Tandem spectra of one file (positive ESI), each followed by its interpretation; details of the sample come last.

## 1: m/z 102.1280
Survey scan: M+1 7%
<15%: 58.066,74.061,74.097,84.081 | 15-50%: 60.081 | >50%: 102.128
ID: Ion formula C6H16N+; adduct and structure open. Class: Organonitrogen compounds. Elutes at 128 s. CE 57.
Peaks: 102.128 C6H16N+ precursor | 74.097 C4H12N+ | 60.081 C3H10N+ | 58.066 C3H8N+

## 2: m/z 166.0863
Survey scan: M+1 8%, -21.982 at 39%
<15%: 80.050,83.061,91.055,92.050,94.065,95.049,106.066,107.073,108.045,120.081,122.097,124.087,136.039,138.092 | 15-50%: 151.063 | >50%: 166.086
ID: Ion C9H12NO2+, likely [M+H]+ of C9H11NO2; structure open. Elutes at 129 s. CE 57.
Peaks: 166.086 C9H12NO2+ precursor | 151.063 C8H9NO2+• | 138.092 C8H12NO+ | 136.039 C7H6NO2+ | 122.097 C8H12N+ | 108.045 C6H6NO+ | 107.073 C7H9N+• | 106.066 C7H8N+ | 94.065 C6H8N+ | 92.050 C6H6N+ | 91.055 C7H7+ | 80.050 C5H6N+

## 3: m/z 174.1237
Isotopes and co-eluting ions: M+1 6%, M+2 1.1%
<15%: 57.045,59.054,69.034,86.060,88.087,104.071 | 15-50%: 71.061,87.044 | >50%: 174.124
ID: Ion C7H16N3O2+, likely [M+H]+ of C7H15N3O2; structure open. Elutes at 126 s. CE 57.
Peaks: 174.124 C7H16N3O2+ precursor | 104.071 C4H10NO2+ | 88.087 C3H10N3+ | 87.044 C4H7O2+ | 86.060 C4H8NO+ | 71.061 C3H7N2+ | 69.034 C4H5O+ | 57.045 C2H5N2+
Ranked candidates for C7H15N3O2 [M+H]+: 4-[[amino(dimethylamino)methylidene]amino]butanoic acid, CN(C)C(N)=NCCCC(=O)O 13% | none of these 87%

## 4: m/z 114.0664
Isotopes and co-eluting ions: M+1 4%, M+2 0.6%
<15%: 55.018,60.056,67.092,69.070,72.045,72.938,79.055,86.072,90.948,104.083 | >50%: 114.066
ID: Ion formula C4H8N3O+; adduct and structure open. Elutes at 124 s. CE 57.
Peaks: 114.066 C4H8N3O+ precursor | 86.072 C3H8N3+ | 72.045 C3H6NO+ | 55.018 C3H3O+
Ranked candidates for C4H9N3O2 [M+H-H2O]+: 3-Guanidinopropionic acid, NC(N)=NCCC(=O)O 30% | Creatine, CN(CC(=O)O)C(=N)N 8% | none of these 62%

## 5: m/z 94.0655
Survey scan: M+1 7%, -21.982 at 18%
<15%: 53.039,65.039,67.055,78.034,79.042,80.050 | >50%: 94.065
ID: Ion formula C6H8N+; adduct and structure open. Class: Pyridines and derivatives. Possibly formed in the source. Elutes at 124 s. CE 57.
Peaks: 94.065 C6H8N+ precursor | 80.050 C5H6N+ | 79.042 C5H5N+• | 78.034 C5H4N+ | 67.055 C5H7+ | 65.039 C5H5+ | 53.039 C4H5+

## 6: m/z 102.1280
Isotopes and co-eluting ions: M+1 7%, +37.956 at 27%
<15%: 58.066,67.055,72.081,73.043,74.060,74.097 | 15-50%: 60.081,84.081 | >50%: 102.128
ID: Ion formula C6H16N+; adduct and structure open. Class: Organonitrogen compounds. Elutes at 124 s. CE 57.
Peaks: 102.128 C6H16N+ precursor | 74.097 C4H12N+ | 72.081 C4H10N+ | 60.081 C3H10N+ | 58.066 C3H8N+

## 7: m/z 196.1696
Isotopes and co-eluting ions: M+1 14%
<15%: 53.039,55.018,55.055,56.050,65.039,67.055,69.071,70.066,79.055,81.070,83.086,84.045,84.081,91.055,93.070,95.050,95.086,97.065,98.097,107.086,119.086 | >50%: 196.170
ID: Ion C12H22NO+, likely [M+H]+ of C12H21NO; structure open. Elutes at 125 s. CE 57.
Peaks: 196.170 C12H22NO+ precursor | 119.086 C9H11+ | 107.086 C8H11+ | 98.097 C6H12N+ | 97.065 C6H9O+ | 95.086 C7H11+ | 95.050 C6H7O+ | 93.070 C7H9+ | 91.055 C7H7+ | 84.081 C5H10N+ | 84.045 C4H6NO+ | 83.086 C6H11+ | 81.070 C6H9+ | 79.055 C6H7+ | 70.066 C4H8N+ | 69.071 C5H9+ | 67.055 C5H7+ | 65.039 C5H5+ | 56.050 C3H6N+ | 55.055 C4H7+ | 55.018 C3H3O+ | 53.039 C4H5+
Ranked candidates for C12H21NO [M+H]+: 5-[(E)-oct-1-enyl]pyrrolidin-2-one, CCCCCCC=CC1CCC(=O)N1 16% | none of these 84%

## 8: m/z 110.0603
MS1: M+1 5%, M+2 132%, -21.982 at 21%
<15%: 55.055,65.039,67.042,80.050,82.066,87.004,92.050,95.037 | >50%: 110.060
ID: Ion formula C6H8NO+; adduct and structure open. Class: Pyridines and derivatives. Elutes at 123 s. CE 57.
Peaks: 110.060 C6H8NO+ precursor | 95.037 C5H5NO+• | 92.050 C6H6N+ | 82.066 C5H8N+ | 80.050 C5H6N+ | 65.039 C5H5+ | 55.055 C4H7+

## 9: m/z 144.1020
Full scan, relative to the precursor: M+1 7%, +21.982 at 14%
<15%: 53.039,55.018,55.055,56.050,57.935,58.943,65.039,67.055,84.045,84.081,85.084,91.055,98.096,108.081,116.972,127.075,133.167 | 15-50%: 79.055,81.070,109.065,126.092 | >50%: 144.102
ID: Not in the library, but it fragments like Aminocaproic acid (NCCCCCC(=O)O) offset by +12.0000 = +C. That gives C7H13NO2 ([M+H]+). The link is tentative. Elutes at 128 s. CE 57.
Peaks: 144.102 C7H14NO2+ precursor | 127.075 C7H11O2+ | 126.092 C7H12NO+ | 109.065 C7H9O+ | 108.081 C7H10N+ | 98.096 C6H12N+ | 91.055 C7H7+ | 84.081 C5H10N+ | 81.070 C6H9+ | 79.055 C6H7+ | 67.055 C5H7+ | 65.039 C5H5+ | 56.050 C3H6N+ | 55.055 C4H7+ | 55.018 C3H3O+ | 53.039 C4H5+

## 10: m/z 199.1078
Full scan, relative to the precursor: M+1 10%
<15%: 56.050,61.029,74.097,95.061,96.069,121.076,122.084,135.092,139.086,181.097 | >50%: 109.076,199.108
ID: Ion formula C9H15N2O3+; adduct and structure open. Elutes at 128 s. CE 57.
Peaks: 199.108 C9H15N2O3+ precursor | 181.097 C9H13N2O2+ | 135.092 C8H11N2+ | 121.076 C7H9N2+ | 109.076 C6H9N2+ | 95.061 C5H7N2+ | 74.097 C4H12N+ | 61.029 C2H5O2+ | 56.050 C3H6N+

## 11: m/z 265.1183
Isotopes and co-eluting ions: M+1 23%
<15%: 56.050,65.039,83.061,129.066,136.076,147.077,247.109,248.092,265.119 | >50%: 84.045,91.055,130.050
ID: Phenylacetylglutamine, C13H16N2O4, [M+H]+, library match (level 2). SMILES NC(=O)CCC(NC(=O)Cc1ccccc1)C(=O)O. Elutes at 122 s. CE 57.
Peaks: 265.119 C13H17N2O4+ precursor | 248.092 C13H14NO4+ | 247.109 C13H15N2O3+ | 147.077 C5H11N2O3+ (piece *NC(CCC(N)=O)C(=O)O) | 136.076 C8H10NO+ (piece *NC(=O)Cc1ccccc1) | 130.050 C5H8NO3+ (piece *C(CCC(N)=O)C(=O)O) | 129.066 C5H9N2O2+ | 91.055 C7H7+ benzyl/tropylium | 84.045 C4H6NO+ | 83.061 C4H7N2+ | 56.050 C3H6N+

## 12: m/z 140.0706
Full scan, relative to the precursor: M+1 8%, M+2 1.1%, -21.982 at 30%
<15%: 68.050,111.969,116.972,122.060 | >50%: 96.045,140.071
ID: Ion formula C7H10NO2+; adduct and structure open. Elutes at 126 s. CE 57.
Peaks: 140.071 C7H10NO2+ precursor | 96.045 C5H6NO+ | 68.050 C4H6N+
Ranked candidates for C7H9NO2 [M+H]+: 2-pyridin-3-yloxyethanol, OCCOc1cccnc1 14% | none of these 86%

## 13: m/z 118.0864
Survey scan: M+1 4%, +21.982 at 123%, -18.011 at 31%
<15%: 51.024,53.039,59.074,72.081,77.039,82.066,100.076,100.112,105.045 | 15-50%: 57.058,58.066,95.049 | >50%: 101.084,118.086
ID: Ion formula C5H12NO2+; adduct and structure open. Elutes at 127 s. CE 57.
Peaks: 118.086 C5H12NO2+ precursor | 100.076 C5H10NO+ | 82.066 C5H8N+ | 72.081 C4H10N+ | 58.066 C3H8N+ | 53.039 C4H5+ | 51.024 C4H3+

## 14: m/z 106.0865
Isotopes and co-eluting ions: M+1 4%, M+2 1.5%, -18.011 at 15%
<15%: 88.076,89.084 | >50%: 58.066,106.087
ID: Ion formula C4H12NO2+; adduct and structure open. Possibly formed in the source. Elutes at 128 s. CE 57.
Peaks: 106.087 C4H12NO2+ precursor | 88.076 C4H10NO+ | 58.066 C3H8N+

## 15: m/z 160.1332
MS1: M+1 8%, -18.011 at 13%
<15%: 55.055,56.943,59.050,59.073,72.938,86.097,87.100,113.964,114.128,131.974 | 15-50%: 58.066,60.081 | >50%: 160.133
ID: Ion formula C8H18NO2+; adduct and structure open. Elutes at 124 s. CE 57.
Peaks: 160.133 C8H18NO2+ precursor | 114.128 C7H16N+ | 60.081 C3H10N+ | 59.050 C3H7O+ | 58.066 C3H8N+ | 55.055 C4H7+

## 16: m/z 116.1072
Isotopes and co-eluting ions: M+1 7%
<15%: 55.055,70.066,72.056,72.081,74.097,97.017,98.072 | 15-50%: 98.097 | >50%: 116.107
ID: Ion formula C6H14NO+; adduct and structure open. Elutes at 125 s. CE 57.
Peaks: 116.107 C6H14NO+ precursor | 98.097 C6H12N+ | 74.097 C4H12N+ | 72.081 C4H10N+ | 70.066 C4H8N+ | 55.055 C4H7+

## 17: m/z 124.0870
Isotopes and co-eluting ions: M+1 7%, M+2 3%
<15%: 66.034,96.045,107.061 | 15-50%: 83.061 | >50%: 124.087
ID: Ion formula C6H10N3+; adduct and structure open. Elutes at 125 s. CE 57.
Peaks: 124.087 C6H10N3+ precursor | 107.061 C6H7N2+ | 83.061 C4H7N2+ | 66.034 C4H4N+

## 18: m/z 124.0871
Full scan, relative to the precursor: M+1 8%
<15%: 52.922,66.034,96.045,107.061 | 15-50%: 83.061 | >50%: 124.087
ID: Ion formula C6H10N3+; adduct and structure open. Elutes at 129 s. CE 57.
Peaks: 124.087 C6H10N3+ precursor | 107.061 C6H7N2+ | 83.061 C4H7N2+ | 66.034 C4H4N+

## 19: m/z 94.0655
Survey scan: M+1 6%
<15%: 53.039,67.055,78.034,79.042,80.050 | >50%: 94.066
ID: Ion formula C6H8N+; adduct and structure open. Class: Pyridines and derivatives. Possibly formed in the source. Elutes at 129 s. CE 57.
Peaks: 94.066 C6H8N+ precursor | 80.050 C5H6N+ | 79.042 C5H5N+• | 78.034 C5H4N+ | 67.055 C5H7+ | 53.039 C4H5+

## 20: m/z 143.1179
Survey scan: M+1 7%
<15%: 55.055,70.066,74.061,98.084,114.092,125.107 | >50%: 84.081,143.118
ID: Ion C7H15N2O+, likely [M+H]+ of C7H14N2O; structure open. Elutes at 122 s. CE 57.
Peaks: 143.118 C7H15N2O+ precursor | 125.107 C7H13N2+ | 114.092 C6H12NO+ | 84.081 C5H10N+ | 74.061 C3H8NO+ | 70.066 C4H8N+

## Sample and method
Mass spectrometer: Thermo Q Exactive HF hybrid Orbitrap
Preparation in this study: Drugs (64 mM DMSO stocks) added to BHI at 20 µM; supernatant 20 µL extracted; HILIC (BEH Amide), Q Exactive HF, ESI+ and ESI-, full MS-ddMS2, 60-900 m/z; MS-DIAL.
Run type: medium control
Material: bacterial growth medium
Medium: Brain Heart Infusion
Sample: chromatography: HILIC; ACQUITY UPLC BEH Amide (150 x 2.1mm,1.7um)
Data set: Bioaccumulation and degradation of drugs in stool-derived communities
